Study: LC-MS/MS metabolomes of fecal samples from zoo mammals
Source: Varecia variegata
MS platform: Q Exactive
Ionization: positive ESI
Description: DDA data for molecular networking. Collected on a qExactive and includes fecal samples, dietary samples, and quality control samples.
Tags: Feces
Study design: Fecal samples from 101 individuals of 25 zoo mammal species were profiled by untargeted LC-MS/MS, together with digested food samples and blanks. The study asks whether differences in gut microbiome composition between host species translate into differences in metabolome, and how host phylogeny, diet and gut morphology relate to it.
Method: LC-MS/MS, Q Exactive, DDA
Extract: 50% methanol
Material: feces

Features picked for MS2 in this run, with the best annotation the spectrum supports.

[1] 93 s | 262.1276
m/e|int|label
72.0807|0.25|C4H10N+
86.0963|0.17|C5H12N+
97.0283|0.22|C5H5O2+
118.0861|0.18|C5H12NO2+
130.0862|0.15|C6H12NO2+
136.0754|0.28|C8H10NO+
176.0009|0.14|
196.0964|0.14|C10H14NO3+ loss of CH6O3
198.1124|0.32|C10H16NO3+ loss of CH2O2 + H2O
216.0323|0.42|
216.1230|1.00|C10H18NO4+ loss of CH2O2
221.0101|0.24|
244.1172|0.77|C11H18NO5+ loss of H2O
262.1252|0.49|
Result: The ion is C11H20NO6+. Class: Carboxylic acids and derivatives.
Candidates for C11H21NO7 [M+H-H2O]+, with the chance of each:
CC(C)C(NCC(=O)C(O)C(O)C(O)CO)C(=O)O 0.07
N-(1-Deoxy-1-fructosyl)valine, CC(C)C(NCC1(O)OC(CO)C(O)C1O)C(=O)O 0.03
not listed 0.90

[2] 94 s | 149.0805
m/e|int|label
57.0338|1.00|C3H5O+ loss of C3H8O3
59.0494|0.12|C3H7O+ loss of C3H6O3
73.0285|0.03|C3H5O2+ loss of C3H8O2
75.0440|0.64|C3H7O2+ loss of C3H6O2
83.0491|0.04|C5H7O+ loss of CH6O3
87.0441|0.37|C4H7O2+ loss of C2H6O2
93.0546|0.03|C3H9O3+ loss of C3H4O
101.0596|0.08|C5H9O2+ loss of CH4O2
105.0547|0.03|C4H9O3+ loss of C2H4O
112.9908|0.03|
131.0015|0.04|
131.0703|0.22|C6H11O3+ loss of H2O
131.9299|0.04|
149.0811|0.14|precursor
Result: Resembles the [M+H]+ spectrum of Ethylene glycol diglycidyl ether (C(COCC1CO1)OCC1CO1, m/z 175.0965); the precursor differs by -C2H2. 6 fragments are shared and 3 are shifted. Likely C6H12O4, observed as [M+H]+. Suggests C2H2 fewer. Treat the relationship as a lead only.

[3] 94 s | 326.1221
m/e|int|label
97.0283|0.25|C5H5O2+
107.0491|0.16|C7H7O+
127.0389|0.27|C6H7O3+
136.0756|0.60|C8H10NO+
144.0656|0.21|C6H10NO3+
147.0440|0.16|C9H7O2+
148.0756|0.56|C9H10NO+
165.0546|0.85|C9H9O3+
182.0810|0.44|C9H12NO3+
194.0811|0.25|C10H12NO3+
262.1068|0.16|C14H16NO4+ loss of CH2O2 + H2O
280.1175|1.00|C14H18NO5+ loss of CH2O2
308.1119|0.87|C15H18NO6+ loss of H2O
326.1231|0.22|precursor
Result: The ion is C15H20NO7+.

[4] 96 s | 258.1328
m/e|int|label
86.0964|0.29|C5H12N+
97.0284|0.39|C5H5O2+
112.0392|0.13|C5H6NO2+
143.0576|0.34|
149.0121|0.13|
158.1175|0.09|C8H16NO2+
164.1072|0.22|C10H14NO+ loss of C2H6O4
168.1018|0.08|C9H14NO2+ loss of C3H6O3
184.9884|0.08|
194.1170|0.09|C11H16NO2+ loss of CH2O2 + H2O
210.1122|0.21|C11H16NO3+ loss of CH4O2
212.1279|1.00|C11H18NO3+ loss of CH2O2
223.0483|0.11|
258.1333|0.89|precursor
Result: The ion is C12H20NO5+.

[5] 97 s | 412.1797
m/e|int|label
72.0808|0.03|
73.0284|0.13|C3H5O2+
97.0285|0.02|
115.0392|0.03|
118.0863|0.05|C5H12NO2+
196.0965|0.03|
198.1118|0.03|
216.1229|0.27|C10H18NO4+
234.1334|0.10|C10H20NO5+
244.1177|0.62|C11H18NO5+
262.1281|1.00|C11H20NO6+
348.1655|0.05|C15H26NO8+ loss of CH2O2 + H2O
394.1704|0.02|
Result: The ion is C16H30NO11+.

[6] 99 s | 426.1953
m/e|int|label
57.0339|0.08|C3H5O+
73.0283|0.24|C3H5O2+
86.0965|0.09|C5H12N+
115.0389|0.07|C5H7O3+
132.1018|0.15|C6H14NO2+
144.1019|0.09|C7H14NO2+
210.1125|0.08|C11H16NO3+
230.1387|0.42|C11H20NO4+
246.0966|0.09|C10H16NO6+
248.1483|0.13|C11H22NO5+
258.1331|1.00|C12H20NO5+
276.0911|0.39|
276.1438|0.95|C12H22NO6+
390.1387|0.15|
Result: C17H32NO11+; most likely C17H31NO11 as [M+H]+. No structure assigned.

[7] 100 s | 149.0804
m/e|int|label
57.0338|1.00|C3H5O+ loss of C3H8O3
59.0494|0.12|C3H7O+ loss of C3H6O3
75.0440|0.76|C3H7O2+ loss of C3H6O2
83.0491|0.05|C5H7O+ loss of CH6O3
87.0441|0.37|C4H7O2+ loss of C2H6O2
90.9033|0.04|
97.0076|0.05|
101.0597|0.09|C5H9O2+ loss of CH4O2
112.9909|0.05|
130.0078|0.04|
131.0015|0.04|
131.0701|0.22|C6H11O3+ loss of H2O
131.9299|0.04|
149.0809|0.15|precursor
Result: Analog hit: Ethylene glycol diglycidyl ether | C(COCC1CO1)OCC1CO1 | [M+H]+ | delta -26.0157 | -C2H2. 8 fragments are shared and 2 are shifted. That gives C6H12O4 ([M+H]+). The formula is firmer than the structure.

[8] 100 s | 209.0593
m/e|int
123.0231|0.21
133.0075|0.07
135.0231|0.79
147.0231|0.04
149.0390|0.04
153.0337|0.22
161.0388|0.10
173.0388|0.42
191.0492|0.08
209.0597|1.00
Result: Precursor ion composition C14H9O2+; no structure assigned.

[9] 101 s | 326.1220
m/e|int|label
97.0283|0.19|C5H5O2+
123.0440|0.18|C7H7O2+
127.0391|0.17|C6H7O3+
136.0756|0.46|C8H10NO+
144.0656|0.17|C6H10NO3+
148.0754|0.35|C9H10NO+
161.0682|0.16|
165.0546|0.63|C9H9O3+
182.0806|0.37|C9H12NO3+
233.0337|0.17|
262.1077|0.14|C14H16NO4+ loss of CH2O2 + H2O
280.1178|1.00|C14H18NO5+ loss of CH2O2
308.1117|0.91|C15H18NO6+ loss of H2O
326.1233|0.25|precursor
Result: The ion is C15H20NO7+.

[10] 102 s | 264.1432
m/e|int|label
86.0964|0.22|C5H12N+
88.0392|0.33|C3H6NO2+
131.0575|0.09|
132.1018|0.07|C6H14NO2+
144.1021|0.19|C7H14NO2+
149.0119|0.09|
182.1178|0.28|C10H16NO2+ loss of CH6O4
186.1124|0.07|C9H16NO3+ loss of C2H6O3
200.1280|1.00|C10H18NO3+ loss of CH2O2 + H2O
218.1388|0.32|C10H20NO4+ loss of CH2O2
219.0539|0.11|
228.1231|0.48|C11H18NO4+ loss of 2 H2O
237.0645|0.14|
246.1333|0.39|C11H20NO5+ loss of H2O
Result: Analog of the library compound (CC(C)CC(NC(C=O)C(O)C(O)C(O)CO)C(=O)O); mass difference -30.0106, -CH2O. (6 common, 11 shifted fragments) Ion C11H22NO6+, neutral C11H21NO6. The link is tentative.

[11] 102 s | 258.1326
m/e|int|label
81.0335|0.09|C5H5O+
86.0964|0.21|C5H12N+
97.0284|0.51|C5H5O2+
112.0393|0.19|C5H6NO2+
138.0550|0.08|C7H8NO2+
143.0577|0.49|
156.0652|0.08|C7H10NO3+
164.1069|0.23|C10H14NO+ loss of C2H6O4
168.1021|0.11|C9H14NO2+ loss of C3H6O3
182.1174|0.07|C10H16NO2+ loss of C2H4O3
194.1175|0.08|C11H16NO2+ loss of CH2O2 + H2O
210.1123|0.27|C11H16NO3+ loss of CH4O2
212.1280|1.00|C11H18NO3+ loss of CH2O2
258.1333|0.89|precursor
Result: The ion is C12H20NO5+.

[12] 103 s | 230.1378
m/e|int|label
85.0283|0.02|C4H5O2+
86.0963|0.13|C5H12N+
88.1121|0.02|C5H14N+
97.0284|0.02|C5H5O2+
98.0964|0.16|C6H12N+
110.0962|0.02|C7H12N+
127.0392|0.03|C6H7O3+
128.1069|0.08|C7H14NO+
154.9817|0.02|
170.1172|0.04|C9H16NO2+ loss of C2H4O2
199.0088|0.02|
209.0599|0.05|
212.1277|0.07|C11H18NO3+ loss of H2O
230.1384|1.00|precursor
Result: The ion is C11H20NO4+.
